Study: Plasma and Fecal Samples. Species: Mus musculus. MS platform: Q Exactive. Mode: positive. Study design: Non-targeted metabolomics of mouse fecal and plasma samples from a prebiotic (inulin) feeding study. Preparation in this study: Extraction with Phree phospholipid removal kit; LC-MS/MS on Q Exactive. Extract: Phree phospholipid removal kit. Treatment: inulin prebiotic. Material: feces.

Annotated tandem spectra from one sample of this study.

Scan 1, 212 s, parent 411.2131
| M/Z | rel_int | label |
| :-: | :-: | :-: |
| 86.0970 | 237 | C5H12N+ |
| 96.0449 | 157 | C5H6NO+ |
| 98.0969 | 32 |  |
| 114.0553 | 31 |  |
| 120.0810 | 87 | C8H10N+ |
| 138.1278 | 38 |  |
| 164.1071 | 396 | C10H14NO+ |
| 166.1227 | 118 | C10H16NO+ |
| 182.1176 | 91 | C10H16NO2+ |
| 198.0915 | 80 | C13H12NO+ |
| 200.1281 | 570 | C10H18NO3+ |
| 218.1386 | 55 | C10H20NO4+ |
| 234.1123 | 62 | C13H16NO3+ |
| 244.0967 | 93 |  |
| 279.1703 | 67 | C15H23N2O3+ |
| 289.1545 | 69 | C16H21N2O3+ |
| 311.1754 | 56 | C19H23N2O2+ |
| 329.1859 | 90 | C19H25N2O3+ loss of CH6O4 |
| 357.1809 | 999 | C20H25N2O4+ loss of 3 H2O |
| 375.1915 | 91 | C20H27N2O5+ loss of 2 H2O |
| 393.2018 | 105 | C20H29N2O6+ loss of H2O |
Call: C20H31N2O7+; most likely C20H30N2O7 as [M+H]+. No structure assigned. Likely class: Carboxylic acids and derivatives. (p = 0.96)

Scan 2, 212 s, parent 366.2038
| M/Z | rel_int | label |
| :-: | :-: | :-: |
| 84.0815 | 89 | C5H10N+ |
| 86.0970 | 83 | C5H12N+ |
| 105.0704 | 60 | C8H9+ |
| 111.0921 | 63 | C6H11N2+ |
| 116.0710 | 55 | C5H10NO2+ |
| 120.0811 | 366 | C8H10N+ |
| 128.1072 | 587 | C7H14NO+ |
| 136.0619 | 47 |  |
| 138.0914 | 108 | C8H12NO+ |
| 155.1179 | 78 | C8H15N2O+ |
| 166.0864 | 554 | C9H12NO2+ |
| 173.1286 | 999 | C8H17N2O2+ |
| 183.1131 | 62 | C9H15N2O2+ |
| 201.1235 | 910 | C9H17N2O3+ |
| 221.1288 | 64 | C12H17N2O2+ |
| 231.1131 | 34 |  |
| 249.1234 | 85 | C13H17N2O3+ |
| 267.1340 | 566 | C13H19N2O4+ loss of C5H9NO |
| 277.1184 | 59 | C14H17N2O4+ loss of C4H11NO |
| 305.1408 | 35 |  |
| 348.1921 | 84 | C18H26N3O4+ loss of H2O |
| 366.2009 | 60 | C18H28N3O5+ precursor |
Call: C18H28N3O5+; most likely C18H27N3O5 as [M+H]+. No structure assigned. Likely class: Polypeptides. (p = 0.99).
Chance of each structure for C18H27N3O5 [M+H]+: Val-Thr-Phe, CC(C)C(N)C(=O)NC(C(=O)NC(Cc1ccccc1)C(=O)O)C(C)O: 0.44; other: 0.56

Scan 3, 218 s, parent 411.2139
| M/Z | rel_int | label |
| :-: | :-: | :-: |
| 84.0804 | 50 | C5H10N+ |
| 86.0960 | 249 | C5H12N+ |
| 96.0449 | 131 | C5H6NO+ |
| 109.0652 | 40 |  |
| 116.0709 | 45 | C5H10NO2+ |
| 120.0811 | 52 | C8H10N+ |
| 138.1279 | 39 |  |
| 164.1072 | 401 | C10H14NO+ |
| 166.1227 | 108 | C10H16NO+ |
| 182.1176 | 98 | C10H16NO2+ |
| 198.0918 | 36 |  |
| 200.1283 | 636 | C10H18NO3+ |
| 218.1387 | 80 | C10H20NO4+ |
| 244.0971 | 93 |  |
| 279.1704 | 61 | C15H23N2O3+ |
| 289.1546 | 70 | C16H21N2O3+ |
| 298.0533 | 39 |  |
| 311.1761 | 44 | C19H23N2O2+ |
| 329.1859 | 84 | C19H25N2O3+ loss of CH6O4 |
| 357.1811 | 999 | C20H25N2O4+ loss of 3 H2O |
| 375.1918 | 94 | C20H27N2O5+ loss of 2 H2O |
| 393.2032 | 116 | C20H29N2O6+ loss of H2O |
Call: C20H31N2O7+; most likely C20H30N2O7 as [M+H]+. No structure assigned. Likely class: Carboxylic acids and derivatives. (p = 0.96)

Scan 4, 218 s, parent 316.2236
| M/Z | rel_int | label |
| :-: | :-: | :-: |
| 84.0815 | 34 |  |
| 86.0971 | 999 | C5H12N+ |
| 132.1022 | 136 | C6H14NO2+ |
| 157.1338 | 830 | C8H17N2O+ |
| 185.1286 | 387 | C9H17N2O2+ |
| 203.1393 | 145 | C9H19N2O3+ |
Call: C15H30N3O4+; most likely C15H29N3O4 as [M+H]+. No structure assigned. (p = 0.98).
Chance of each structure for C15H29N3O4 [M+H]+: Ala-Ile-Ile, CCC(C)C(NC(=O)C(NC(=O)C(C)N)C(C)CC)C(=O)O: 0.08; Ala-Ile-Leu, CCC(C)C(NC(=O)C(C)N)C(=O)NC(CC(C)C)C(=O)O: 0.06; Ala-Leu-Ile, CCC(C)C(NC(=O)C(CC(C)C)NC(=O)C(C)N)C(=O)O: 0.05; Ala-Leu-Leu, CC(C)CC(NC(=O)C(CC(C)C)NC(=O)C(C)N)C(=O)O: 0.03; other: 0.78

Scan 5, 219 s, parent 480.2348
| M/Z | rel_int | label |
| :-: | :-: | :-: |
| 84.0815 | 85 | C5H10N+ |
| 86.0971 | 363 | C5H12N+ |
| 96.0450 | 147 | C5H6NO+ |
| 120.0812 | 82 | C8H10N+ |
| 129.1026 | 105 | C6H13N2O+ |
| 130.0655 | 129 | C9H8N+ |
| 164.1073 | 315 | C10H14NO+ |
| 188.0708 | 267 | C11H10NO2+ |
| 194.1180 | 98 | C11H16NO2+ |
| 196.1336 | 148 | C11H18NO2+ |
| 205.0977 | 176 | C11H13N2O2+ |
| 210.0919 | 103 | C14H12NO+ |
| 212.1283 | 142 | C11H18NO3+ |
| 230.1389 | 404 | C11H20NO4+ |
| 239.1393 | 103 | C12H19N2O3+ |
| 283.1081 | 156 |  |
| 318.1811 | 169 | C17H24N3O3+ |
| 396.1923 | 999 | C22H26N3O4+ loss of CH8O4 |
| 408.1929 | 140 | C23H26N3O4+ loss of H8O4 |
| 426.2028 | 265 | C23H28N3O5+ loss of 3 H2O |
| 444.2134 | 565 | C23H30N3O6+ loss of 2 H2O |
| 462.2255 | 154 | C23H32N3O7+ loss of H2O |
Call: C23H34N3O8+; most likely C23H33N3O8 as [M+H]+. No structure assigned. Likely class: Carboxylic acids and derivatives. (p = 0.90).
Chance of each structure for C23H33N3O8 [M+H]+: CC(C)CC(NCC(=O)C(O)C(O)C(O)CO)C(=O)NC(Cc1c[nH]c2ccccc12)C(=O)O (in silico): 0.15; CCC(C)C(NCC(=O)C(O)C(O)C(O)CO)C(=O)NC(Cc1c[nH]c2ccccc12)C(=O)O (in silico): 0.04; other: 0.81

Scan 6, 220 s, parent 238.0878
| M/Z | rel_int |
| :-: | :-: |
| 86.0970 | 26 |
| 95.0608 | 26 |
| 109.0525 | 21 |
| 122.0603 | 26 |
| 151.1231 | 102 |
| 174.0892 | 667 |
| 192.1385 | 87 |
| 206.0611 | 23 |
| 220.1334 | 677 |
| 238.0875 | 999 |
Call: Not annotated.

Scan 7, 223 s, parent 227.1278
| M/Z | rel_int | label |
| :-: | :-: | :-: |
| 119.0859 | 58 | C9H11+ |
| 121.1015 | 999 | C9H13+ |
| 131.0856 | 31 |  |
| 135.1169 | 50 | C10H15+ loss of C2H4O4 |
| 145.1013 | 45 | C11H13+ loss of CH6O4 |
| 149.0962 | 53 | C10H13O+ loss of C2H6O3 |
| 163.1118 | 248 | C11H15O+ loss of CH2O2 + H2O |
| 181.1223 | 150 | C11H17O2+ loss of CH2O2 |
| 191.1067 | 247 | C12H15O2+ loss of 2 H2O |
| 209.1173 | 73 | C12H17O3+ loss of H2O |
| 227.1276 | 128 | C12H19O4+ precursor |
Call: C12H19O4+; most likely C12H18O4 as [M+H]+. No structure assigned. (p = 0.72).
Chance of each structure for C12H18O4 [M+H]+: 12-hydroxyjasmonic acid, O=C(O)CC1CCC(=O)C1CC=CCCO: 0.15; 5-[4-(5-oxooxolan-2-yl)butyl]oxolan-2-one, O=C1CCC(CCCCC2CCC(=O)O2)O1: 0.14; other: 0.71

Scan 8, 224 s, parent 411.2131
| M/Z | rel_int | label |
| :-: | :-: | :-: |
| 81.0342 | 67 | C5H5O+ |
| 86.0971 | 217 | C5H12N+ |
| 108.0448 | 48 | C6H6NO+ |
| 116.0709 | 45 | C5H10NO2+ |
| 120.0811 | 53 | C8H10N+ |
| 135.0806 | 47 | C9H11O+ |
| 138.1278 | 47 | C9H16N+ |
| 164.1072 | 381 | C10H14NO+ |
| 166.0864 | 47 | C9H12NO2+ |
| 166.1228 | 162 | C10H16NO+ |
| 182.1178 | 90 | C10H16NO2+ |
| 200.1283 | 431 | C10H18NO3+ |
| 218.1386 | 36 |  |
| 244.0969 | 82 |  |
| 279.1703 | 55 | C15H23N2O3+ |
| 289.1546 | 66 | C16H21N2O3+ |
| 298.0536 | 67 |  |
| 311.1753 | 68 | C19H23N2O2+ |
| 329.1862 | 79 | C19H25N2O3+ loss of CH6O4 |
| 357.1811 | 999 | C20H25N2O4+ loss of 3 H2O |
| 375.1921 | 82 | C20H27N2O5+ loss of 2 H2O |
| 393.2020 | 69 | C20H29N2O6+ loss of H2O |
Call: C20H31N2O7+; most likely C20H30N2O7 as [M+H]+. No structure assigned. Likely class: Carboxylic acids and derivatives. (p = 0.96)

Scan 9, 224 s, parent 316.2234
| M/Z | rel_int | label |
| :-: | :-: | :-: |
| 84.0815 | 36 |  |
| 86.0971 | 864 | C5H12N+ |
| 127.0869 | 82 | C6H11N2O+ |
| 132.1022 | 111 | C6H14NO2+ |
| 144.0810 | 999 | C10H10N+ |
| 156.0810 | 119 | C11H10N+ |
| 157.1337 | 576 | C8H17N2O+ |
| 170.0601 | 83 | C11H8NO+ |
| 171.0918 | 141 | C11H11N2+ |
| 173.1076 | 46 | C11H13N2+ |
| 182.0604 | 103 |  |
| 185.1287 | 313 | C9H17N2O2+ |
| 203.0791 | 60 |  |
| 203.1392 | 95 | C9H19N2O3+ |
| 270.1961 | 38 |  |
| 299.1392 | 117 |  |
Call: C15H30N3O4+; most likely C15H29N3O4 as [M+H]+. No structure assigned. (p = 0.92)

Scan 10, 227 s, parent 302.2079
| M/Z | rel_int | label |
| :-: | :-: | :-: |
| 86.0970 | 669 | C5H12N+ |
| 132.1021 | 144 | C6H14NO2+ |
| 143.1180 | 999 | C7H15N2O+ |
| 171.1129 | 232 | C8H15N2O2+ |
| 238.1801 | 38 |  |
| 256.1907 | 114 |  |
Call: C14H28N3O4+; most likely C14H27N3O4 as [M+H]+. No structure assigned. (p = 0.98).
Chance of each structure for C14H27N3O4 [M+H]+: Gly-Ile-Ile, CCC(C)C(NC(=O)C(NC(=O)CN)C(C)CC)C(=O)O: 0.17; Gly-Leu-Ile, CCC(C)C(NC(=O)C(CC(C)C)NC(=O)CN)C(=O)O: 0.05; Gly-Ile-Leu, CCC(C)C(NC(=O)CN)C(=O)NC(CC(C)C)C(=O)O: 0.04; other: 0.74

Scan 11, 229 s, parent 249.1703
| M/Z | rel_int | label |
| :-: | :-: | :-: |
| 79.0549 | 117 | C6H7+ |
| 81.0705 | 523 | C6H9+ |
| 83.0498 | 182 | C5H7O+ |
| 85.0654 | 96 | C5H9O+ |
| 93.0704 | 336 | C7H9+ |
| 95.0861 | 294 | C7H11+ |
| 97.0653 | 329 | C6H9O+ |
| 107.0860 | 229 | C8H11+ |
| 109.1016 | 79 | C8H13+ |
| 117.0702 | 90 | C9H9+ |
| 121.1015 | 139 | C9H13+ |
| 125.0964 | 79 | C8H13O+ |
| 131.0857 | 95 | C10H11+ |
| 133.1014 | 132 | C10H13+ |
| 135.1170 | 288 | C10H15+ |
| 147.1169 | 84 | C11H15+ |
| 149.1326 | 469 | C11H17+ |
| 159.1169 | 284 | C12H15+ loss of H10O5 |
| 167.1432 | 500 | C11H19O+ loss of CH6O4 |
| 177.1275 | 331 | C12H17O+ loss of H8O4 |
| 195.1381 | 999 | C12H19O2+ loss of 3 H2O |
| 213.1486 | 937 | C12H21O3+ loss of 2 H2O |
Call: C12H25O5+; most likely C12H24O5 as [M+H]+. No structure assigned. (p = 0.98).
Chance of each structure for C12H24O5 [M+H]+: O=C(O)CCCCCCCCC(O)C(O)CO (in silico): 0.09; O=C(O)CCCCCCCC(O)C(O)CCO (in silico): 0.03; other: 0.88

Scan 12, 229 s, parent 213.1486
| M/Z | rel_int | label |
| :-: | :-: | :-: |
| 79.0549 | 258 | C6H7+ |
| 81.0705 | 525 | C6H9+ |
| 83.0498 | 306 | C5H7O+ |
| 83.0861 | 212 | C6H11+ |
| 93.0704 | 472 | C7H9+ |
| 95.0861 | 306 | C7H11+ |
| 97.0653 | 812 | C6H9O+ |
| 97.1017 | 423 | C7H13+ |
| 105.0704 | 171 | C8H9+ |
| 107.0860 | 480 | C8H11+ |
| 109.1016 | 237 | C8H13+ |
| 121.1015 | 180 | C9H13+ loss of C3H8O3 |
| 125.0964 | 476 | C8H13O+ loss of C4H8O2 |
| 131.0858 | 159 | C10H11+ loss of C2H10O3 |
| 133.1014 | 189 | C10H13+ loss of C2H8O3 |
| 135.1170 | 999 | C10H15+ loss of C2H6O3 |
| 149.1326 | 409 | C11H17+ loss of CH2O2 + H2O |
| 159.1169 | 252 | C12H15+ loss of 3 H2O |
| 167.1430 | 335 | C11H19O+ loss of CH2O2 |
| 177.1275 | 265 | C12H17O+ loss of 2 H2O |
| 195.1379 | 795 | C12H19O2+ loss of H2O |
| 213.1496 | 960 | C12H21O3+ precursor |
Call: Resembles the [M+H-H2O]+ spectrum of Brassylic acid (O=C(O)CCCCCCCCCCCC(=O)O, m/z 227.1642); the precursor differs by -CH2. Ion formula C12H21O3+. The formula is firmer than the structure. Possibly an in-source product of 11.

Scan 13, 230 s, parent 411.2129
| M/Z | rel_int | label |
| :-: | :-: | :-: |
| 81.0341 | 75 | C5H5O+ |
| 84.0815 | 77 | C5H10N+ |
| 86.0971 | 234 | C5H12N+ |
| 95.0497 | 52 | C6H7O+ |
| 116.0710 | 119 | C5H10NO2+ |
| 120.0811 | 128 | C8H10N+ |
| 164.1072 | 328 | C10H14NO+ |
| 166.1229 | 120 | C10H16NO+ |
| 182.1181 | 78 | C10H16NO2+ |
| 198.0921 | 96 | C13H12NO+ |
| 200.1282 | 378 | C10H18NO3+ |
| 218.1379 | 50 |  |
| 244.0971 | 75 |  |
| 279.1703 | 69 | C15H23N2O3+ |
| 289.1544 | 87 | C16H21N2O3+ |
| 311.1756 | 66 | C19H23N2O2+ |
| 329.1860 | 93 | C19H25N2O3+ loss of CH6O4 |
| 357.1812 | 999 | C20H25N2O4+ loss of 3 H2O |
| 375.1924 | 89 | C20H27N2O5+ loss of 2 H2O |
| 375.2635 | 50 |  |
| 393.2014 | 92 | C20H29N2O6+ loss of H2O |
| 393.2758 | 51 |  |
Call: C20H31N2O7+; most likely C20H30N2O7 as [M+H]+. No structure assigned. Likely class: Carboxylic acids and derivatives. (p = 0.94)

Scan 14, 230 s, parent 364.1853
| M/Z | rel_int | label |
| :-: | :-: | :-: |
| 86.0971 | 31 | C5H12N+ |
| 120.0811 | 72 | C8H10N+ |
| 136.0620 | 22 |  |
| 138.0527 | 41 | C5H9NNaO2+ |
| 154.0476 | 131 | C5H9NNaO3+ |
| 154.0839 | 25 |  |
| 166.0865 | 80 | C9H12NO2+ |
| 171.1494 | 739 | C9H19N2O+ |
| 173.1288 | 23 |  |
| 199.1443 | 304 | C10H19N2O2+ |
| 221.1261 | 87 | C10H18N2NaO2+ |
| 265.1549 | 53 | C14H21N2O3+ loss of C2H6NNaO2 |
| 267.1316 | 498 | C11H20N2NaO4+ loss of C5H7NO |
| 310.1842 | 42 |  |
| 364.1843 | 999 | C16H27N3NaO5+ precursor |
Call: C16H27N3NaO5+; most likely C16H27N3O5 as [M+Na]+. No structure assigned. Another ion of the same compound would help confirm this. (p = 0.92)

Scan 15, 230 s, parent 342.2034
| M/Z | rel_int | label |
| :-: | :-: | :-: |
| 86.0971 | 999 | C5H12N+ |
| 116.0710 | 979 | C5H10NO2+ |
| 118.0866 | 125 | C5H12NO2+ |
| 183.1494 | 35 |  |
| 197.1287 | 91 | C10H17N2O2+ |
| 225.1107 | 39 |  |
| 227.1408 | 50 |  |
| 229.1548 | 134 | C11H21N2O3+ |
| 307.1211 | 80 |  |
Call: C16H28N3O5+; most likely C16H27N3O5 as [M+H]+. No structure assigned. (p = 0.95)

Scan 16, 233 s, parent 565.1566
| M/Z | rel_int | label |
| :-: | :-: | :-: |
| 86.0971 | 300 |  |
| 295.0603 | 443 | C17H11O5+ |
| 307.0597 | 281 | C18H11O5+ |
| 321.0759 | 180 |  |
| 325.0712 | 568 | C18H13O6+ |
| 337.0715 | 310 | C19H13O6+ |
| 349.0712 | 661 |  |
| 361.0708 | 299 |  |
| 363.0870 | 209 |  |
| 373.0703 | 176 |  |
| 379.0815 | 801 |  |
| 391.0817 | 824 |  |
| 403.0823 | 211 | C23H15O7+ |
| 409.0925 | 931 |  |
| 427.1033 | 999 | C22H19O9+ |
| 433.0920 | 385 | C24H17O8+ |
| 445.0938 | 171 | C25H17O8+ |
| 481.1137 | 500 | C25H21O10+ loss of CH8O4 |
| 493.1141 | 194 | C26H21O10+ loss of H8O4 |
| 499.1236 | 307 | C25H23O11+ loss of CH6O3 |
| 511.1248 | 810 | C26H23O11+ loss of 3 H2O |
| 529.1357 | 446 | C26H25O12+ loss of 2 H2O |
Call: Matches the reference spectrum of Isoschaftoside. Formula C26H28O14, ion [M+H]+, structure OC1C(O)COC(c2c(O)c(C3OC(CO)C(O)C(O)C3O)c3oc(-c4ccc(O)cc4)cc(=O)c3c2O)C1O. Could also be Schaftoside (O=c1cc(-c2ccc(O)cc2)oc2c(C3OCC(O)C(O)C3O)c(O)c(C3OC(CO)C(O)C(O)C3O)c(O)c12). Belongs to Phenylpropanoids and polyketides / Flavonoids.

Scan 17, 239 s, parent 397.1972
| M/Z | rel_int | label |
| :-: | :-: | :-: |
| 84.0814 | 43 | C5H10N+ |
| 96.0449 | 30 |  |
| 120.0811 | 37 |  |
| 124.1123 | 48 | C8H14N+ |
| 150.0915 | 519 | C9H12NO+ |
| 152.1071 | 120 | C9H14NO+ |
| 166.0863 | 51 | C9H12NO2+ |
| 168.1020 | 123 | C9H14NO2+ |
| 186.1127 | 488 | C9H16NO3+ |
| 198.0917 | 37 |  |
| 204.1233 | 41 | C9H18NO4+ |
| 244.0970 | 109 |  |
| 262.1077 | 36 |  |
| 265.1548 | 52 | C14H21N2O3+ |
| 275.1391 | 82 | C15H19N2O3+ |
| 297.1600 | 50 | C18H21N2O2+ |
| 315.1703 | 96 | C18H23N2O3+ loss of CH6O4 |
| 343.1654 | 999 | C19H23N2O4+ loss of 3 H2O |
| 361.1760 | 85 | C19H25N2O5+ loss of 2 H2O |
| 379.1860 | 96 | C19H27N2O6+ loss of H2O |
Call: C19H29N2O7+; most likely C19H28N2O7 as [M+H]+. No structure assigned. Likely class: Carboxylic acids and derivatives. (p = 0.92)

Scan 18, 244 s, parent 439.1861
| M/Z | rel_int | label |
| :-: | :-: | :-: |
| 86.0971 | 49 | C5H12N+ |
| 201.0546 | 687 | C12H9O3+ |
| 256.0605 | 352 | C14H10NO4+ |
| 263.0702 | 47 | C17H11O3+ |
| 265.0862 | 82 | C17H13O3+ |
| 291.0652 | 226 | C18H11O4+ |
| 296.1041 | 52 |  |
| 297.1120 | 55 | C18H17O4+ |
| 298.1075 | 136 | C17H16NO4+ |
| 304.2020 | 81 |  |
| 309.1120 | 48 | C19H17O4+ |
| 315.1336 | 31 |  |
| 323.0915 | 999 | C19H15O5+ |
| 394.1655 | 105 | C23H24NO5+ loss of CH3NO |
| 422.1601 | 668 | C24H24NO6+ loss of NH3 |
| 439.1861 | 633 | C24H27N2O6+ precursor |
Call: The ion is C24H27N2O6+. (p = 0.97)

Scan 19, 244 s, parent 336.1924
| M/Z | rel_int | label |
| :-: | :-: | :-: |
| 75.0560 | 106 | C2H7N2O+ |
| 86.0970 | 266 | C5H12N+ |
| 120.0811 | 340 | C8H10N+ |
| 136.0619 | 139 |  |
| 143.1180 | 999 | C7H15N2O+ |
| 166.0864 | 278 | C9H12NO2+ |
| 171.1129 | 165 | C8H15N2O2+ |
| 180.1019 | 34 |  |
Call: C17H26N3O4+; most likely C17H25N3O4 as [M+H]+. No structure assigned. (p = 0.99).
Chance of each structure for C17H25N3O4 [M+H]+: Gly-Leu-Phe, CC(C)CC(NC(=O)CN)C(=O)NC(Cc1ccccc1)C(=O)O: 0.12; Leu-Gly-Phe, CC(C)CC(N)C(=O)NCC(=O)NC(Cc1ccccc1)C(=O)O: 0.05; Val-Ala-Phe, CC(NC(=O)C(N)C(C)C)C(=O)NC(Cc1ccccc1)C(=O)O: 0.04; other: 0.79

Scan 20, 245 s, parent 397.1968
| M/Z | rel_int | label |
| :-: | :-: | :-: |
| 84.0815 | 68 | C5H10N+ |
| 86.0971 | 48 | C5H12N+ |
| 120.0811 | 49 | C8H10N+ |
| 124.1124 | 43 | C8H14N+ |
| 137.0460 | 93 |  |
| 150.0915 | 478 | C9H12NO+ |
| 152.1071 | 114 | C9H14NO+ |
| 166.0863 | 63 | C9H12NO2+ |
| 168.1021 | 129 | C9H14NO2+ |
| 186.1126 | 505 | C9H16NO3+ |
| 204.1232 | 35 |  |
| 244.0970 | 101 |  |
| 262.1071 | 35 |  |
| 265.1548 | 64 | C14H21N2O3+ |
| 275.1393 | 82 | C15H19N2O3+ |
| 297.1595 | 53 | C18H21N2O2+ |
| 315.1706 | 100 | C18H23N2O3+ loss of CH6O4 |
| 343.1654 | 999 | C19H23N2O4+ loss of 3 H2O |
| 361.1754 | 96 | C19H25N2O5+ loss of 2 H2O |
| 379.1855 | 136 | C19H27N2O6+ loss of H2O |
Call: C19H29N2O7+; most likely C19H28N2O7 as [M+H]+. No structure assigned. Likely class: Carboxylic acids and derivatives. (p = 0.92)
